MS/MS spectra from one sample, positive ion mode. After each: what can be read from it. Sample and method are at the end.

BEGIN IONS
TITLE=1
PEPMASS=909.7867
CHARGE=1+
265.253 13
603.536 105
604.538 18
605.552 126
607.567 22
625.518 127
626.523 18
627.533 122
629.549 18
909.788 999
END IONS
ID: Ion C57H106NaO6+, likely [M+Na]+ of C57H106O6; structure open. tR 1731 s.
Fragment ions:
  m/z 265.253 C18H33O+
  m/z 605.552 C39H73O4+
  m/z 607.567 C39H75O4+
  m/z 625.518 C39H70NaO4+
  m/z 909.788 C57H106NaO6+ (precursor)

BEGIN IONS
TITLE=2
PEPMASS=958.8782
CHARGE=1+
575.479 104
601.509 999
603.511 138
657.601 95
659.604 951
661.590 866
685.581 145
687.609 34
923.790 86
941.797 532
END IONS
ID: The ion is C61H116NO6+. tR 1761 s.
Fragment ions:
  m/z 601.509 C38H67NO4+•
  m/z 657.601 C40H81O6+

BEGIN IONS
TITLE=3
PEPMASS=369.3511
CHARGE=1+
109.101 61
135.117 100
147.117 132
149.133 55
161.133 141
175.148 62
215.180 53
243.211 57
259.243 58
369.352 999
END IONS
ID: The ion is C27H45+. tR 1733 s.
Fragment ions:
  m/z 109.101 C8H13+
  m/z 135.117 C10H15+
  m/z 147.117 C11H15+
  m/z 149.133 C11H17+
  m/z 161.133 C12H17+
  m/z 175.148 C13H19+
  m/z 215.180 C16H23+
  m/z 243.211 C18H27+
  m/z 259.243 C19H31+
  m/z 369.352 C27H45+ (precursor)

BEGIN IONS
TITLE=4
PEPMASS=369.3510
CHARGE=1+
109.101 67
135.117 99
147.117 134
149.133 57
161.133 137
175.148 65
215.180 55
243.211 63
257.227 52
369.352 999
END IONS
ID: The ion is C27H45+. tR 1762 s.
Fragment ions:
  m/z 109.101 C8H13+
  m/z 135.117 C10H15+
  m/z 147.117 C11H15+
  m/z 149.133 C11H17+
  m/z 161.133 C12H17+
  m/z 175.148 C13H19+
  m/z 215.180 C16H23+
  m/z 243.211 C18H27+
  m/z 257.227 C19H29+
  m/z 369.352 C27H45+ (precursor)

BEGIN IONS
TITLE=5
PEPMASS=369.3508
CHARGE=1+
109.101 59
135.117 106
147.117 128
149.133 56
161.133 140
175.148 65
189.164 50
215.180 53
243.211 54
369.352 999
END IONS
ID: The ion is C27H45+. tR 1752 s.
Fragment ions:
  m/z 109.101 C8H13+
  m/z 135.117 C10H15+
  m/z 147.117 C11H15+
  m/z 149.133 C11H17+
  m/z 161.133 C12H17+
  m/z 175.148 C13H19+
  m/z 189.164 C14H21+
  m/z 215.180 C16H23+
  m/z 243.211 C18H27+
  m/z 369.352 C27H45+ (precursor)

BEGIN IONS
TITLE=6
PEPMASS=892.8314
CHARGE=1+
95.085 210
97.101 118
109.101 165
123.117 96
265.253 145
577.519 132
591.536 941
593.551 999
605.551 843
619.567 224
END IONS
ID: Level 3: TG 53:1 | C56H106O6 | [M+NH4]+. tR 1731 s.
Fragment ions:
  m/z 95.085 C7H11+
  m/z 97.101 C7H13+
  m/z 109.101 C8H13+
  m/z 123.117 C9H15+
  m/z 265.253 C18H33O+
  m/z 577.519 C37H69O4+
  m/z 591.536 C38H71O4+
  m/z 593.551 C38H73O4+
  m/z 605.551 C39H73O4+
  m/z 619.567 C40H75O4+

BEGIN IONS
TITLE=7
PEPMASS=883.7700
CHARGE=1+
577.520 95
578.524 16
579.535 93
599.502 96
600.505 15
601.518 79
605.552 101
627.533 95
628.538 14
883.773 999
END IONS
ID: Ion C55H104NaO6+, likely [M+Na]+ of C55H104O6; structure open. tR 1722 s.
Fragment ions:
  m/z 577.520 C37H69O4+
  m/z 599.502 C37H68NaO4+
  m/z 605.552 C39H73O4+
  m/z 627.533 C39H72NaO4+
  m/z 883.773 C55H104NaO6+ (precursor)

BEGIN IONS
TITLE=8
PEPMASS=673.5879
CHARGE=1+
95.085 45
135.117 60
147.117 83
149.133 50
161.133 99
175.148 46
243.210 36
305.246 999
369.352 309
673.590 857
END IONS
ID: Ion C45H78NaO2+, likely [M+Na]+ of C45H78O2; structure open. tR 1753 s.
Fragment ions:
  m/z 95.085 C7H11+
  m/z 135.117 C10H15+
  m/z 147.117 C11H15+
  m/z 149.133 C11H17+
  m/z 161.133 C12H17+
  m/z 175.148 C13H19+
  m/z 305.246 C18H34NaO2+
  m/z 369.352 C27H45+
  m/z 673.590 C45H78NaO2+ (precursor)

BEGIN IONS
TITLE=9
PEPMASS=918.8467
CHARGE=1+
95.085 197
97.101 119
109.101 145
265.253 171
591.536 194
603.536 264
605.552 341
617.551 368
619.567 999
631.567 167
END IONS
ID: [M+NH4]+ of TG 55:2, C58H108O6 (rule-based lipid annotation). tR 1736 s.
Fragment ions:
  m/z 95.085 C7H11+
  m/z 97.101 C7H13+
  m/z 109.101 C8H13+
  m/z 265.253 C18H33O+
  m/z 591.536 C38H71O4+
  m/z 603.536 C39H71O4+
  m/z 605.552 C39H73O4+
  m/z 617.551 C40H73O4+
  m/z 619.567 C40H75O4+
  m/z 631.567 C41H75O4+

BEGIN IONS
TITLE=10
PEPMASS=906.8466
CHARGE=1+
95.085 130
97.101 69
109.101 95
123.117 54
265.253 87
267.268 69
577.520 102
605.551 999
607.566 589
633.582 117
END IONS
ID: [M+NH4]+ of TG 54:1, C57H108O6 (rule-based lipid annotation). tR 1766 s.
Fragment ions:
  m/z 95.085 C7H11+
  m/z 97.101 C7H13+
  m/z 109.101 C8H13+
  m/z 123.117 C9H15+
  m/z 265.253 C18H33O+
  m/z 267.268 C18H35O+
  m/z 577.520 C37H69O4+
  m/z 605.551 C39H73O4+
  m/z 607.566 C39H75O4+
  m/z 633.582 C41H77O4+

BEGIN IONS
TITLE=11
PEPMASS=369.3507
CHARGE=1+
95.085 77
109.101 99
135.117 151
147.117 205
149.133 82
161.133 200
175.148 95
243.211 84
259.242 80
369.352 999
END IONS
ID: The ion is C27H45+. Likely class: Steroids and steroid derivatives. tR 1724 s.
Fragment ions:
  m/z 95.085 C7H11+
  m/z 109.101 C8H13+
  m/z 135.117 C10H15+
  m/z 147.117 C11H15+
  m/z 149.133 C11H17+
  m/z 161.133 C12H17+
  m/z 175.148 C13H19+
  m/z 243.211 C18H27+
  m/z 259.242 C19H31+
  m/z 369.352 C27H45+ (precursor)

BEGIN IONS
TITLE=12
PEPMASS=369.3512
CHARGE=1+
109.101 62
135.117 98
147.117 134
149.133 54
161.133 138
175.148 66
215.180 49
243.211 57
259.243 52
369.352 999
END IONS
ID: The ion is C27H45+. tR 1772 s.
Fragment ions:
  m/z 109.101 C8H13+
  m/z 135.117 C10H15+
  m/z 147.117 C11H15+
  m/z 149.133 C11H17+
  m/z 161.133 C12H17+
  m/z 175.148 C13H19+
  m/z 215.180 C16H23+
  m/z 243.211 C18H27+
  m/z 259.243 C19H31+
  m/z 369.352 C27H45+ (precursor)

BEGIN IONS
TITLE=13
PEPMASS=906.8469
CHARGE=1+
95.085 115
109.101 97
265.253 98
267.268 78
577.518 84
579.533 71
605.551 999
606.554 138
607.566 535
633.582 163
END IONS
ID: Lipid: TG 54:1 (C57H108O6, [M+NH4]+). Only the total of carbons and double bonds is known. tR 1754 s.
Fragment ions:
  m/z 95.085 C7H11+
  m/z 109.101 C8H13+
  m/z 265.253 C18H33O+
  m/z 267.268 C18H35O+
  m/z 577.518 C37H69O4+
  m/z 579.533 C37H71O4+
  m/z 605.551 C39H73O4+
  m/z 607.566 C39H75O4+
  m/z 633.582 C41H77O4+

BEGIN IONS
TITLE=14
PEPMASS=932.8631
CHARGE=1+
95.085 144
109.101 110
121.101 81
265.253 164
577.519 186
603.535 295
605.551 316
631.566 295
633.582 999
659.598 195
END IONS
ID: Lipid: TG 56:2 (C59H110O6, [M+NH4]+). tR 1755 s.
Fragment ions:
  m/z 95.085 C7H11+
  m/z 109.101 C8H13+
  m/z 121.101 C9H13+
  m/z 265.253 C18H33O+
  m/z 577.519 C37H69O4+
  m/z 603.535 C39H71O4+
  m/z 605.551 C39H73O4+
  m/z 631.566 C41H75O4+
  m/z 633.582 C41H77O4+
  m/z 659.598 C43H79O4+

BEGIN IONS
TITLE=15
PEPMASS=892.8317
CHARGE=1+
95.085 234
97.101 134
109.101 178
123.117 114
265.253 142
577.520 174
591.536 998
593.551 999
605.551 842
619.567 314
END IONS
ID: Lipid: TG 53:1 (C56H106O6, [M+NH4]+). Sum composition; the individual chains are not resolved. tR 1739 s.
Fragment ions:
  m/z 95.085 C7H11+
  m/z 97.101 C7H13+
  m/z 109.101 C8H13+
  m/z 123.117 C9H15+
  m/z 265.253 C18H33O+
  m/z 577.520 C37H69O4+
  m/z 591.536 C38H71O4+
  m/z 593.551 C38H73O4+
  m/z 605.551 C39H73O4+
  m/z 619.567 C40H75O4+

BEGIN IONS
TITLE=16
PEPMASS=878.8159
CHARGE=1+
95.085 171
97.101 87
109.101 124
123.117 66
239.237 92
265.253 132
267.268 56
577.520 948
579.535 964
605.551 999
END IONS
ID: Lipid: TG 52:1 (C55H104O6, [M+NH4]+). tR 1723 s.
Fragment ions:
  m/z 95.085 C7H11+
  m/z 97.101 C7H13+
  m/z 109.101 C8H13+
  m/z 123.117 C9H15+
  m/z 239.237 C16H31O+
  m/z 265.253 C18H33O+
  m/z 267.268 C18H35O+
  m/z 577.520 C37H69O4+
  m/z 579.535 C37H71O4+
  m/z 605.551 C39H73O4+

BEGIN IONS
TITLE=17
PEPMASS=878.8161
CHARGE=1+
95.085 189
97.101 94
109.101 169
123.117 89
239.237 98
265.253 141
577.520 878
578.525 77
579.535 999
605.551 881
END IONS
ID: Lipid: TG 52:1 (C55H104O6, [M+NH4]+). tR 1733 s.
Fragment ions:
  m/z 95.085 C7H11+
  m/z 97.101 C7H13+
  m/z 109.101 C8H13+
  m/z 123.117 C9H15+
  m/z 239.237 C16H31O+
  m/z 265.253 C18H33O+
  m/z 577.520 C37H69O4+
  m/z 579.535 C37H71O4+
  m/z 605.551 C39H73O4+

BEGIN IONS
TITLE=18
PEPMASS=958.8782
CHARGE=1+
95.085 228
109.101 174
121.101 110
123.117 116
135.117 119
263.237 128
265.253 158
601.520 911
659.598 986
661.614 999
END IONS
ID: Lipid: TG 58:3 (C61H112O6, [M+NH4]+). Only the total of carbons and double bonds is known. tR 1769 s.
Fragment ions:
  m/z 95.085 C7H11+
  m/z 109.101 C8H13+
  m/z 121.101 C9H13+
  m/z 123.117 C9H15+
  m/z 135.117 C10H15+
  m/z 263.237 C18H31O+
  m/z 265.253 C18H33O+
  m/z 601.520 C39H69O4+
  m/z 659.598 C43H79O4+
  m/z 661.614 C43H81O4+

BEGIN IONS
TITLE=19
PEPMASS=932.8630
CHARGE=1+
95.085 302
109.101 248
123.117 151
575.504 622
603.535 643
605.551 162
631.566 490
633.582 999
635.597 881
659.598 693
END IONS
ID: Level 3: TG 56:2 | C59H110O6 | [M+NH4]+. tR 1768 s.
Fragment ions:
  m/z 95.085 C7H11+
  m/z 109.101 C8H13+
  m/z 123.117 C9H15+
  m/z 575.504 C37H67O4+
  m/z 603.535 C39H71O4+
  m/z 605.551 C39H73O4+
  m/z 631.566 C41H75O4+
  m/z 633.582 C41H77O4+
  m/z 635.597 C41H79O4+
  m/z 659.598 C43H79O4+

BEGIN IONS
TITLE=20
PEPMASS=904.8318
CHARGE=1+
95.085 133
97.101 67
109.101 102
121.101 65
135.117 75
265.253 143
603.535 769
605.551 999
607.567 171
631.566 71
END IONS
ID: Level 3: TG 54:2 | C57H106O6 | [M+NH4]+. tR 1730 s.
Fragment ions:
  m/z 95.085 C7H11+
  m/z 97.101 C7H13+
  m/z 109.101 C8H13+
  m/z 121.101 C9H13+
  m/z 135.117 C10H15+
  m/z 265.253 C18H33O+
  m/z 603.535 C39H71O4+
  m/z 605.551 C39H73O4+
  m/z 607.567 C39H75O4+
  m/z 631.566 C41H75O4+

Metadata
MS platform: LTQ Velos ETD
Study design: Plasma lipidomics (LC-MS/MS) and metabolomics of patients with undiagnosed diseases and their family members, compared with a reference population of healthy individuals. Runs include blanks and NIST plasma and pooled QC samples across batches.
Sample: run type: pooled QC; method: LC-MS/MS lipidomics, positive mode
Project: Undiagnosed Disease Network Study Results, Plasma lipidomics and metabolomics
MassIVE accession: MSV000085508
